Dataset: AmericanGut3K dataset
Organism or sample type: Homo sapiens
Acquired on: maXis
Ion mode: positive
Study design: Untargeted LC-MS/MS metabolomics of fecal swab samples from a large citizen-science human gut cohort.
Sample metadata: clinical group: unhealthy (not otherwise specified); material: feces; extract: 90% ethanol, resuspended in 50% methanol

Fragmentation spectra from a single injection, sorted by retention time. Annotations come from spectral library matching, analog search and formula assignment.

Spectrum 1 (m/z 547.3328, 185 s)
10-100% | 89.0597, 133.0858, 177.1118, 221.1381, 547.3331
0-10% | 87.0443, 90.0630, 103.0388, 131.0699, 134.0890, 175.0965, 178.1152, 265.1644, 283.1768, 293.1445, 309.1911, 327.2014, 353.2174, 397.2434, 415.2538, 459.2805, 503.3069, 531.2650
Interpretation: The ion is C24H51O13+.
Peak assignments: 87.0443: C4H7O2+ | 89.0597: C4H9O2+ | 103.0388: C4H7O3+ | 131.0699: C6H11O3+ | 133.0858: C6H13O3+ | 175.0965: C8H15O4+ | 177.1118: C8H17O4+ | 221.1381: C10H21O5+ | 265.1644: C12H25O6+ | 309.1911: C14H29O7+ | 327.2014: C14H31O8+ | 353.2174: C16H33O8+ | 397.2434: C18H37O9+ | 459.2805: C20H43O11+ loss of C4H8O2 | 503.3069: C22H47O12+ loss of C2H4O | 547.3331: precursor

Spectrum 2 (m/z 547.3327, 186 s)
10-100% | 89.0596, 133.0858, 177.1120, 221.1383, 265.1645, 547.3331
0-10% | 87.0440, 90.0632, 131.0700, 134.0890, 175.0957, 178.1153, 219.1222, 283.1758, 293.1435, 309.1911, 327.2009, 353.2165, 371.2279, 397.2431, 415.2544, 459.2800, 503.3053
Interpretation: The ion is C24H51O13+.
Peak assignments: 87.0440: C4H7O2+ | 89.0596: C4H9O2+ | 131.0700: C6H11O3+ | 133.0858: C6H13O3+ | 175.0957: C8H15O4+ | 177.1120: C8H17O4+ | 221.1383: C10H21O5+ | 265.1645: C12H25O6+ | 309.1911: C14H29O7+ | 353.2165: C16H33O8+ | 459.2800: C20H43O11+ loss of C4H8O2 | 503.3053: C22H47O12+ loss of C2H4O | 547.3331: precursor

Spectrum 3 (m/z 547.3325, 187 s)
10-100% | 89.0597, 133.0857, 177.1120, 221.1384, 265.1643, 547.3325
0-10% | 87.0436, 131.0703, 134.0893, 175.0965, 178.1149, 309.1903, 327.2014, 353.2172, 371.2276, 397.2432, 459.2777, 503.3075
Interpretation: The ion is C24H51O13+. Likely class: Organooxygen compounds.
Peak assignments: 87.0436: C4H7O2+ | 89.0597: C4H9O2+ | 131.0703: C6H11O3+ | 133.0857: C6H13O3+ | 175.0965: C8H15O4+ | 177.1120: C8H17O4+ | 221.1384: C10H21O5+ | 265.1643: C12H25O6+ | 309.1903: C14H29O7+ | 353.2172: C16H33O8+ | 459.2777: C20H43O11+ loss of C4H8O2 | 503.3075: C22H47O12+ loss of C2H4O | 547.3325: precursor

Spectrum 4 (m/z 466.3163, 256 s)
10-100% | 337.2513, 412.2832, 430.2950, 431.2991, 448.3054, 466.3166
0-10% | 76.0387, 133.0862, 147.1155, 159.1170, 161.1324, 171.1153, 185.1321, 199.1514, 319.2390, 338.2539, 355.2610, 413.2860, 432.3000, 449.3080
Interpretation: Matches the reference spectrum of glycohyocholic acid. Formula C26H43NO6, ion [M+H]+, structure C(CC(C)C1CCC2C3C(O)C(O)C4CC(O)CCC4(C)C3CCC12C)C(=O)NCC(=O)O.
Peak assignments: 76.0387: C2H6NO2+ | 337.2513: C24H33O+ | 355.2610: C24H35O2+ | 412.2832: C26H38NO3+ loss of 3 H2O | 430.2950: C26H40NO4+ loss of 2 H2O | 448.3054: C26H42NO5+ loss of H2O | 466.3166: precursor

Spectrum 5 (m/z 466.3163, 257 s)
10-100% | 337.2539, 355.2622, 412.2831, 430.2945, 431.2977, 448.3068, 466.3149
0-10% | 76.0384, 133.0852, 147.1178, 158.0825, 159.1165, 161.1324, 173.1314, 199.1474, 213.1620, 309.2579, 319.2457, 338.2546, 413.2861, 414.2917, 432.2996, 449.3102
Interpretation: Neutral formula C26H43NO6 ([M+H]+); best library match glycohyocholic acid, SMILES C1CC(O)CC2C(O)C(O)C3C4CCC(C(C)CCC(=O)NCC(=O)O)C4(C)CCC3C12C. Alternative with the same formula: glycocholic acid (CC(CCC(=O)NCC(=O)O)C1CCC2C3C(O)CC4CC(O)CCC4(C)C3CC(O)C12C).
Peak assignments: 76.0384: C2H6NO2+ | 319.2457: C17H35O5+ | 355.2622: C24H35O2+ | 412.2831: C26H38NO3+ loss of 3 H2O | 430.2945: C26H40NO4+ loss of 2 H2O | 448.3068: C26H42NO5+ loss of H2O | 466.3149: precursor

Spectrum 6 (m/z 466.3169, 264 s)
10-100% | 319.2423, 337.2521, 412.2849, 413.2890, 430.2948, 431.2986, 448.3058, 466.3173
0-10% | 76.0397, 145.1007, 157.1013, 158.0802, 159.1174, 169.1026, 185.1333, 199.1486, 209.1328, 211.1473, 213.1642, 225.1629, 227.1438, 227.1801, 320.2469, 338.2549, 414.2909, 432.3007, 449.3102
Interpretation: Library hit: glycocholic acid; C26H43NO6; [M+H]+; CC(CCC(=O)NCC(=O)O)C1CCC2C3C(O)CC4CC(O)CCC4(C)C3CC(O)C12C. A positional isomer or stereoisomer could give the same spectrum.
Peak assignments: 157.1013: C12H13+ | 158.0802: C7H12NO3+ (*C(C)CCC(=O)NCC(=O)O) | 159.1174: C12H15+ | 199.1486: C15H19+ | 209.1328: C16H17+ | 211.1473: C16H19+ | 213.1642: C16H21+ | 225.1629: C17H21+ | 319.2423: C24H31+ | 337.2521: C24H33O+ | 412.2849: C26H38NO3+ loss of 3 H2O | 430.2948: C26H40NO4+ loss of 2 H2O | 448.3058: C26H42NO5+ loss of H2O | 466.3173: precursor

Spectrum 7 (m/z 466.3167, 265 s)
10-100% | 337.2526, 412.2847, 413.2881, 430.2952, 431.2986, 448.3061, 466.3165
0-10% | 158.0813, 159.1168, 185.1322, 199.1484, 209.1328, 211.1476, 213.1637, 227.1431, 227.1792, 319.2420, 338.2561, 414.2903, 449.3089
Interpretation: glycocholic acid, C26H43NO6, [M+H]+, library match (level 2). SMILES CC(CCC(=O)NCC(=O)O)C1CCC2C3C(O)CC4CC(O)CCC4(C)C3CC(O)C12C.
Peak assignments: 158.0813: C7H12NO3+ (*C(C)CCC(=O)NCC(=O)O) | 159.1168: C12H15+ | 185.1322: C14H17+ | 199.1484: C15H19+ | 209.1328: C16H17+ | 211.1476: C16H19+ | 213.1637: C16H21+ | 227.1431: C16H19O+ | 227.1792: C17H23+ | 319.2420: C24H31+ | 337.2526: C24H33O+ | 412.2847: C26H38NO3+ loss of 3 H2O | 430.2952: C26H40NO4+ loss of 2 H2O | 448.3061: C26H42NO5+ loss of H2O | 466.3165: precursor

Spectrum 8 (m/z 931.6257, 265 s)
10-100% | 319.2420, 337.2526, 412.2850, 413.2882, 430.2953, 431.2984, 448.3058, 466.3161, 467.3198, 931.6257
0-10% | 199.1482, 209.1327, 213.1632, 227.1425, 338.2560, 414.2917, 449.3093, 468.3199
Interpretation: The ion is C52H87N2O12+. Likely class: Steroids and steroid derivatives.
Peak assignments: 209.1327: C16H17+ | 213.1632: C16H21+ | 227.1425: C16H19O+ | 319.2420: C24H31+ | 337.2526: C24H33O+ | 412.2850: C26H38NO3+ | 430.2953: C26H40NO4+ | 448.3058: C26H42NO5+ | 466.3161: C26H44NO6+ | 931.6257: precursor

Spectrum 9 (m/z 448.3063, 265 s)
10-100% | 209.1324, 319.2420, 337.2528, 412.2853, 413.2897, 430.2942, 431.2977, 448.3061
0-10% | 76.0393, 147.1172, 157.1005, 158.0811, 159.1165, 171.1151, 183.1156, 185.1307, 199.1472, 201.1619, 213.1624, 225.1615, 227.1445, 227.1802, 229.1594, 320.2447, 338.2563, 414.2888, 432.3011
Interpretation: The ion is C26H42NO5+. Possibly an in-source product of 6.
Peak assignments: 76.0393: C2H6NO2+ | 147.1172: C11H15+ | 158.0811: C7H12NO3+ | 159.1165: C12H15+ | 199.1472: C15H19+ | 209.1324: C16H17+ | 213.1624: C16H21+ | 319.2420: C24H31+ | 337.2528: C24H33O+ | 412.2853: C26H38NO3+ loss of 2 H2O | 430.2942: C26H40NO4+ loss of H2O | 448.3061: precursor

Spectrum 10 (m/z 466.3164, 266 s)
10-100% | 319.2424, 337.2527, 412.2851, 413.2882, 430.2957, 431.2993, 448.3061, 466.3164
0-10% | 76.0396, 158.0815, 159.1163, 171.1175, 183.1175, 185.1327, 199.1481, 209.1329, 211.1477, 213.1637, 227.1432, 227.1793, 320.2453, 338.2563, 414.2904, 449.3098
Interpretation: [M+H]+ of glycocholic acid (C26H43NO6); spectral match. CC(CCC(=O)NCC(=O)O)C1CCC2C3C(O)CC4CC(O)CCC4(C)C3CC(O)C12C Regioisomers cannot be ruled out by MS2.
Peak assignments: 158.0815: C7H12NO3+ (*C(C)CCC(=O)NCC(=O)O) | 159.1163: C12H15+ | 185.1327: C14H17+ | 199.1481: C15H19+ | 209.1329: C16H17+ | 211.1477: C16H19+ | 213.1637: C16H21+ | 227.1432: C16H19O+ | 227.1793: C17H23+ | 319.2424: C24H31+ | 337.2527: C24H33O+ | 412.2851: C26H38NO3+ loss of 3 H2O | 430.2957: C26H40NO4+ loss of 2 H2O | 448.3061: C26H42NO5+ loss of H2O | 466.3164: precursor

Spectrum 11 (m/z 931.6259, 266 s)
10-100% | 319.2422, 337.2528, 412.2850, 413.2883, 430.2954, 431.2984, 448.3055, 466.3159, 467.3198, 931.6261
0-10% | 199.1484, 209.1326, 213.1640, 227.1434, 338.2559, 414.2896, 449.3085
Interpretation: The ion is C52H87N2O12+.
Peak assignments: 209.1326: C16H17+ | 213.1640: C16H21+ | 227.1434: C16H19O+ | 319.2422: C24H31+ | 337.2528: C24H33O+ | 412.2850: C26H38NO3+ | 430.2954: C26H40NO4+ | 448.3055: C26H42NO5+ | 466.3159: C26H44NO6+ | 931.6261: precursor

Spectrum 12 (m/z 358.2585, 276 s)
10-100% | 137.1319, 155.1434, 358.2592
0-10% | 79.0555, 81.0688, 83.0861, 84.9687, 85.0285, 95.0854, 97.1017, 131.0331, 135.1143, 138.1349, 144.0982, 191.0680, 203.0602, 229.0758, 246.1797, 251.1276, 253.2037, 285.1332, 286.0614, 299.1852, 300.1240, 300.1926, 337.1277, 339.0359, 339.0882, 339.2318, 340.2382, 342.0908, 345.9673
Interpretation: The ion is C19H36NO5+.
Peak assignments: 81.0688: C6H9+ | 83.0861: C6H11+ | 85.0285: C4H5O2+ | 95.0854: C7H11+ | 97.1017: C7H13+ | 131.0331: C5H7O4+ | 137.1319: C10H17+ | 155.1434: C10H19O+ | 299.1852: C16H27O5+ loss of C3H9N | 358.2592: precursor

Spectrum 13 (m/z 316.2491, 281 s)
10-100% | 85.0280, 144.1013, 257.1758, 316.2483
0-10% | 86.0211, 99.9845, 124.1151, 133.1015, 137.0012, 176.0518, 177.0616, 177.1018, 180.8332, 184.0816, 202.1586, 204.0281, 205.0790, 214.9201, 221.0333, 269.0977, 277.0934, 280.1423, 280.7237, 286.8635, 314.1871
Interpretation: Lipid: CAR 10:0 (C17H33NO4, [M+H]+). Branching and the place of the chain on the backbone are not determined.
Peak assignments: 85.0280: C4H5O2+ | 133.1015: C10H13+ | 144.1013: C7H14NO2+ | 202.1586: C14H20N+ | 316.2483: precursor

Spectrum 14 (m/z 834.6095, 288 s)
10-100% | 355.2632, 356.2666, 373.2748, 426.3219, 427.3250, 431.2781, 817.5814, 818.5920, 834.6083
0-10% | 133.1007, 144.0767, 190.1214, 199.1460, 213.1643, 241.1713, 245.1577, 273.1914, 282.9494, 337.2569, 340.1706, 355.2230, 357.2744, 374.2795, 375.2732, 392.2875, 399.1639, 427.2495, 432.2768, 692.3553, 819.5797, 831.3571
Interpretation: The ion is C48H84NO10+. Likely class: Steroids and steroid derivatives.
Peak assignments: 355.2632: C24H35O2+ | 373.2748: C27H35N+• | 399.1639: C19H27O9+ | 426.3219: C24H44NO5+ | 431.2781: C26H39O5+ | 817.5814: C48H81O10+ loss of NH3 | 818.5920: C48H82O10+• | 834.6083: precursor

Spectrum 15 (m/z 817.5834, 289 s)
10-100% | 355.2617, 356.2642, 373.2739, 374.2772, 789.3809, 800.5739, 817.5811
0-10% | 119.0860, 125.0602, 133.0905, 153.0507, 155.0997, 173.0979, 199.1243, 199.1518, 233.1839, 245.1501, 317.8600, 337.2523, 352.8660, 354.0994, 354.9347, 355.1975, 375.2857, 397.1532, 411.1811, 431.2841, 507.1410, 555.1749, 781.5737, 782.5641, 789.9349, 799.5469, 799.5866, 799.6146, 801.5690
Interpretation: The ion is C48H81O10+.
Peak assignments: 119.0860: C9H11+ | 125.0602: C7H9O2+ | 337.2523: C24H33O+ | 355.2617: C24H35O2+ | 373.2739: C24H37O3+ | 411.1811: C24H27O6+ | 817.5811: precursor

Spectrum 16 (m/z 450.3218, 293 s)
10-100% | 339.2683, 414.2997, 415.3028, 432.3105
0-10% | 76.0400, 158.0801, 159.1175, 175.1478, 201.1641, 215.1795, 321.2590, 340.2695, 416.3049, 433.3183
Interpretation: Putatively Glycoursodeoxycholic acid (C26H43NO5, [M+H]+): CC(CCC(=O)NCC(=O)O)C1CCC2C3C(O)CC4CC(O)CCC4(C)C3CCC12C.
Peak assignments: 158.0801: C7H12NO3+ (*C(C)CCC(=O)NCC(=O)O) | 175.1478: C13H19+ | 201.1641: C15H21+ | 215.1795: C16H23+ | 339.2683: C24H35O+ | 414.2997: C26H40NO3+ loss of 2 H2O | 432.3105: C26H42NO4+ loss of H2O

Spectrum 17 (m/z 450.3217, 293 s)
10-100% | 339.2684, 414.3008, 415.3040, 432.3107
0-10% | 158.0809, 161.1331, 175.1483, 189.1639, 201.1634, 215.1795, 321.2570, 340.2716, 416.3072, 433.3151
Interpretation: Putatively Glycoursodeoxycholic acid (C26H43NO5, [M+H]+): C(NC(=O)CCC(C)C1CCC2C3C(O)CC4CC(O)CCC4(C)C3CCC12C)C(=O)O.
Peak assignments: 158.0809: C7H12NO3+ (*C(C)CCC(=O)NCC(=O)O) | 161.1331: C12H17+ | 175.1483: C13H19+ | 189.1639: C14H21+ | 201.1634: C15H21+ | 215.1795: C16H23+ | 321.2570: C24H33+ | 339.2684: C24H35O+ | 414.3008: C26H40NO3+ loss of 2 H2O | 432.3107: C26H42NO4+ loss of H2O

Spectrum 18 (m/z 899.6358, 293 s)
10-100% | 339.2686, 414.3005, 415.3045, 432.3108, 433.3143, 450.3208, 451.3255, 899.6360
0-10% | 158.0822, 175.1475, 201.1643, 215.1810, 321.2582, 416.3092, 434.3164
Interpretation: The ion is C52H87N2O10+.
Peak assignments: 201.1643: C15H21+ | 321.2582: C24H33+ | 339.2686: C24H35O+ | 414.3005: C26H40NO3+ | 432.3108: C26H42NO4+ | 450.3208: C26H44NO5+ | 899.6360: precursor
